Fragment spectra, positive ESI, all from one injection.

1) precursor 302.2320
DOMINANT (over 30%): 302.232 [precursor] / 130.123 [C7H16NO+] / 188.128 [C9H18NO3+] | INTERMEDIATE (10 to 30%): 202.144 [C10H20NO3+] / 170.118 [C9H16NO2+] | MINOR (up to 10%): 284.222 [C16H30NO3+] / 184.133 [C10H18NO2+] / 266.211 [C16H28NO2+] / 144.138 [C8H18NO+] / 168.138 [C10H18NO+] / 109.101 / 173.117 / 267.195 / 261.185
Result: Ion C16H32NO4+, likely [M+H]+ of C16H31NO4; structure open. Estimated probability 0.91. tR 3.1 min.

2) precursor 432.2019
DOMINANT (over 30%): 432.202 [precursor] / 414.192 [C23H28NO6+] / 83.049 [C5H7O+] / 152.143 [C10H18N+] | INTERMEDIATE (10 to 30%): 180.138 [C11H18NO+] | MINOR (up to 10%): 147.044 [C9H7O2+] / 268.154 [C14H22NO4+] / 110.060 [C6H8NO+] / 119.049
Result: Formula only (level 4): ion C23H30NO7+; adduct uncertain. tR 4.0 min.

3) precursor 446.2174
DOMINANT (over 30%): 278.136 / 446.217 [precursor] / 97.065 [C6H9O+] / 428.207 [C24H30NO6+] | INTERMEDIATE (10 to 30%): 194.154 [C12H20NO+] / 147.044 [C9H7O2+] / 166.159 [C11H20N+] | MINOR (up to 10%): 282.169 [C15H24NO4+] / 279.144 [C12H23O7+] / 382.060 / 405.159 / 192.112 / 110.021 / 405.188
Result: Tentative composition C24H32NO7+. Estimated probability 0.55. tR 4.1 min.

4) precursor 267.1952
DOMINANT (over 30%): 267.195 [precursor] | INTERMEDIATE (10 to 30%): 151.112 [C10H15O+] / 249.185 [C16H25O2+] | MINOR (up to 10%): 99.080 [C6H11O+] / 133.101 [C10H13+] / 137.096 [C9H13O+] / 203.179 / 221.190 / 175.096 / 231.174 [C16H23O+] / 147.117 [C11H15+] / 95.085 [C7H11+] / 109.101 [C8H13+] / 135.080 [C9H11O+]
Result: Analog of FA 18:3;O; mass difference -28.0313, -C2H4. So [M+H]+ of C16H26O3. Reads as C2H4 fewer (chain two carbons shorter). Treat the relationship as a lead only. tR 4.2 min.

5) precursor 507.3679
DOMINANT (over 30%): 471.347 [C30H47O4+] / 489.358 [C30H49O5+] / 507.368 [precursor] / 211.169 [C13H23O2+] / 453.337 [C30H45O3+] | INTERMEDIATE (10 to 30%): 221.154 [C14H21O2+] / 209.117 [C12H17O3+] / 193.159 [C13H21O+] / 155.107 [C9H15O2+] / 127.112 [C8H15O+] / 281.211 [C17H29O3+] / 131.107 [C7H15O2+] / 435.326 [C30H43O2+] / 319.227 [C20H31O3+]
Result: Tentative composition C30H51O6+. Estimated probability 0.76. tR 4.4 min.

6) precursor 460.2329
DOMINANT (over 30%): 460.233 [precursor] / 442.223 [C25H32NO6+] / 111.080 [C7H11O+] | INTERMEDIATE (10 to 30%): 147.044 [C9H7O2+] / 208.170 [C13H22NO+] / 180.175 [C12H22N+] | MINOR (up to 10%): 296.185 [C16H26NO4+] / 235.060 [C12H11O5+] / 93.070 [C7H9+] / 253.071 [C12H13O6+] / 402.191 [C22H28NO6+] / 150.128 / 447.347 / 119.049
Result: Best formula C25H33NO7 as [M+H]+; not identified further. tR 4.5 min.

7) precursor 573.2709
DOMINANT (over 30%): 537.250 [C32H33N4O4+] / 555.261 [C32H35N4O5+] / 296.164 [C19H22NO2+] | INTERMEDIATE (10 to 30%): 242.092 [C13H12N3O2+] / 298.180 [C19H24NO2+] / 519.239 [C32H31N4O3+] | MINOR (up to 10%): 254.092 [C14H12N3O2+] / 387.145 [C22H19N4O3+] / 240.077 [C13H10N3O2+] / 151.112 [C10H15O+] / 509.255 [C31H33N4O3+] / 420.192 [C24H26N3O4+] / 369.135 / 573.269 [precursor]
Result: Ion C32H37N4O6+, likely [M+H]+ of C32H36N4O6; structure open. Estimated probability 0.95. tR 4.5 min.

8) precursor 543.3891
DOMINANT (over 30%): 489.358 [C30H49O5+] / 543.390 [precursor] / 507.369 [C30H51O6+] / 471.347 [C30H47O4+] | INTERMEDIATE (10 to 30%): 525.378 [C30H53O7+] / 211.169 [C13H23O2+] / 453.336 [C30H45O3+] | MINOR (up to 10%): 476.685 / 525.227 / 143.107 [C8H15O2+] / 435.326 / 497.129 / 193.159 / 525.359
Result: Ion C30H55O8+, likely [M+H]+ of C30H54O8; structure open. Estimated probability 0.92. tR 4.5 min.
Structure candidates for C30H54O8 [M+H]+, most likely first: CC(C)(O)C1CCC(C)(C(O)CCC(C)(O)C2CCC3OC(C4(C)CCC(C(C)(C)O)O4)CCC3(C)O2)O1 (in silico) (0.14) | CC(C)(O)C1CCC(C)(C2CCC(C)(C(O)CCC(O)C3(C)CCC(C4(C)CCC(C(C)(C)O)O4)O3)O2)O1 (0.11) | CC(C)(O)C1CCC(C)(C(O)CCC(C)(O)C2CCC(C3(C)CCC(C4(C)CCC(C(C)(C)O)O4)O3)O2)O1 (in silico) (0.04) | other (0.71)

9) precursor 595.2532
DOMINANT (over 30%): 595.253 [precursor] | INTERMEDIATE (10 to 30%): 120.081 [C8H10N+] / 313.154 [C18H21N2O3+] | MINOR (up to 10%): 339.123 / 283.165 [C14H23N2O4+] / 169.122 [C10H17O2+] / 430.234 / 151.112 [C10H15O+] / 577.243 [C32H34N4NaO5+] / 317.231 / 123.117 [C9H15+] / 427.140 / 81.070 [C6H9+] / 526.241
Result: Ion C32H36N4NaO6+, likely [M+Na]+ of C32H36N4O6; structure open. Another ion of the same compound would help confirm this. Estimated probability 0.90. tR 4.5 min.

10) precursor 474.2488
DOMINANT (over 30%): 474.249 [precursor] / 456.238 [C26H34NO6+] / 125.096 [C8H13O+] | INTERMEDIATE (10 to 30%): 147.044 [C9H7O2+] / 222.185 [C14H24NO+] / 81.070 [C6H9+] / 107.085 [C8H11+] / 194.190 [C13H24N+] | MINOR (up to 10%): 310.201 [C17H28NO4+] / 235.060 [C12H11O5+] / 253.070 [C12H13O6+] / 402.191 [C22H28NO6+] / 150.128 [C10H16N+] / 447.347
Result: Ion C26H36NO7+, likely [M+H]+ of C26H35NO7; structure open. Estimated probability 0.73. tR 4.8 min.

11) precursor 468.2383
DOMINANT (over 30%): 440.243 [C26H34NO5+] / 468.238 [precursor] | INTERMEDIATE (10 to 30%): 167.107 [C10H15O2+] / 422.233 [C26H32NO4+] | MINOR (up to 10%): 302.138 [C17H20NO4+] / 450.227 [C27H32NO5+] / 286.143 [C17H20NO3+] / 149.096 / 111.044 / 300.123 / 125.060
Result: Ion formula C27H34NO6+; adduct and structure open. Estimated probability 0.99. tR 4.8 min.

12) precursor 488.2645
DOMINANT (over 30%): 488.264 [precursor] | INTERMEDIATE (10 to 30%): 236.201 [C15H26NO+] / 470.254 [C27H36NO6+] / 139.112 [C9H15O+] / 147.044 [C9H7O2+] / 95.086 [C7H11+] | MINOR (up to 10%): 208.206 [C14H26N+] / 121.101 [C9H13+] / 402.191 [C22H28NO6+] / 253.071 [C12H13O6+] / 324.217 [C18H30NO4+] / 81.070 [C6H9+] / 180.138 [C11H18NO+] / 235.060 [C12H11O5+]
Result: Ion formula C27H38NO7+; adduct and structure open. Estimated probability 0.98. tR 4.9 min.

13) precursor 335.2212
DOMINANT (over 30%): 335.221 [precursor] | INTERMEDIATE (10 to 30%): 317.211 [C20H29O3+] / 167.107 [C10H15O2+] | MINOR (up to 10%): 169.122 [C10H17O2+] / 289.216 [C19H29O2+] / 307.226 [C19H31O3+] / 299.200 [C20H27O2+] / 209.154 [C13H21O2+] / 111.044 [C6H7O2+] / 277.179 [C17H25O3+] / 219.138 [C14H19O2+] / 99.080 [C6H11O+] / 261.148 [C16H21O3+] / 149.096 [C10H13O+]
Result: Ion C20H31O4+, likely [M+H]+ of C20H30O4; structure open. Estimated probability 0.78. tR 5.4 min.

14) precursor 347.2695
DOMINANT (over 30%): 347.270 [precursor] / 182.154 [C11H20NO+] | INTERMEDIATE (10 to 30%): 180.138 [C11H18NO+] | MINOR (up to 10%): 316.227 [C20H30NO2+] / 329.259 [C21H33N2O+] / 306.248 / 220.170 [C14H22NO+] / 319.274 [C20H35N2O+] / 318.243 [C20H32NO2+] / 234.149 [C14H20NO2+] / 114.128 [C7H16N+] / 166.123 [C10H16NO+] / 168.138 [C10H18NO+] / 152.143 [C10H18N+]
Result: Ion C21H35N2O2+, likely [M+H]+ of C21H34N2O2; structure open. Estimated probability 0.78. tR 5.6 min.

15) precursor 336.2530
DOMINANT (over 30%): 336.253 [precursor] | MINOR (up to 10%): 318.243 [C20H32NO2+] / 168.138 [C10H18NO+] / 139.075 [C8H11O2+] / 181.122 [C11H17O2+] / 304.226 [C19H30NO2+] / 295.130 / 295.263 / 318.287 / 220.170 [C14H22NO+] / 295.115 / 238.180 [C14H24NO2+] / 169.122 [C10H17O2+]
Result: Ion formula C20H34NO3+; adduct and structure open. Estimated probability 0.99. tR 5.7 min.

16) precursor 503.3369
DOMINANT (over 30%): 335.222 [C20H31O4+] | INTERMEDIATE (10 to 30%): 503.337 [precursor] / 317.211 [C20H29O3+] | MINOR (up to 10%): 167.107 [C10H15O2+] / 169.122 [C10H17O2+]
Result: Ion C30H47O6+, likely [M+H]+ of C30H46O6; structure open. Estimated probability 0.80. tR 5.7 min.

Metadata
Species: Methylobacter tundripaludum
Mass spectrometer: Q-Exactive
Preparation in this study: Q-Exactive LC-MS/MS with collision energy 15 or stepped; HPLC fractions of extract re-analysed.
Method: collision energy 15
Study: Methylobacter Natural Product Discovery
MassIVE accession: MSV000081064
